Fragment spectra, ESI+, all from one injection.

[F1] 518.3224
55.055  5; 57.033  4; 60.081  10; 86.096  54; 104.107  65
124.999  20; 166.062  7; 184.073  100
Level 3: LPC 18:3 | C26H48NO7P | [M+H]+. Eluted at 9.9 min.
Annotated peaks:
  184.073 C5H15NO4P+
  166.062 C5H13NO3P+
  124.999 C2H6O4P+
  104.107 C5H14NO+
  86.096 C5H12N+
  60.081 C3H10N+
  55.055 C4H7+

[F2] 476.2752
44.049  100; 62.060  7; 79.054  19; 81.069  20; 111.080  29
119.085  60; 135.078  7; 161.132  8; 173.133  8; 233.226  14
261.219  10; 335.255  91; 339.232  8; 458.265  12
[M+H]+ of LPE 18:3, C23H42NO7P (rule-based lipid annotation). Eluted at 9.9 min.
Annotated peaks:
  458.265 C23H41NO6P+
  233.226 C17H29+
  173.133 C13H17+
  161.132 C12H17+
  119.085 C9H11+
  111.080 C7H11O+
  81.069 C6H9+
  79.054 C6H7+
  62.060 C2H8NO+
  44.049 C2H6N+

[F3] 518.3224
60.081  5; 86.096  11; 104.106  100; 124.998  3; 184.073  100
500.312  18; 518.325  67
lysophosphatidylcholine; LPC 18:3; C26H48NO7P; [M+H]+. Eluted at 9.9 min.
Annotated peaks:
  518.325 C26H49NO7P+ (precursor)
  500.312 C26H47NO6P+
  184.073 C5H15NO4P+
  104.106 C5H14NO+
  86.096 C5H12N+
  60.081 C3H10N+

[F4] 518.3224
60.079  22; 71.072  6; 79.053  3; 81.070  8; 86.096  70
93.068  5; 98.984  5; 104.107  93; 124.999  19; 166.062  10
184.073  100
Lipid: LPC 18:3 (C26H48NO7P, [M+H]+). Eluted at 9.9 min.
Annotated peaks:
  184.073 C5H15NO4P+
  166.062 C5H13NO3P+
  124.999 C2H6O4P+
  104.107 C5H14NO+
  98.984 H4O4P+
  86.096 C5H12N+
  81.070 C6H9+

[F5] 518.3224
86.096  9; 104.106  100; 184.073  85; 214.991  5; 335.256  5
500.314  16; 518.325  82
lysophosphatidylcholine; LPC 18:3; C26H48NO7P; [M+H]+. Eluted at 9.9 min.
Annotated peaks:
  518.325 C26H49NO7P+ (precursor)
  500.314 C26H47NO6P+
  335.256 C21H35O3+
  184.073 C5H15NO4P+
  104.106 C5H14NO+
  86.096 C5H12N+

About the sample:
Organism or sample type: Aspergillus section Flavi
Instrument: Agilent Quadrupole Time-of-Flight LC/MS
Study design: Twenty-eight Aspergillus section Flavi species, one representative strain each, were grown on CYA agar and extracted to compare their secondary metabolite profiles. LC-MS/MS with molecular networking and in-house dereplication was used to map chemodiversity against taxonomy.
Material: agar culture plugs
Time: 7 days
Extract: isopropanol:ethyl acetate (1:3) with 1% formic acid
Medium: Czapek yeast agar (CYA)
Title: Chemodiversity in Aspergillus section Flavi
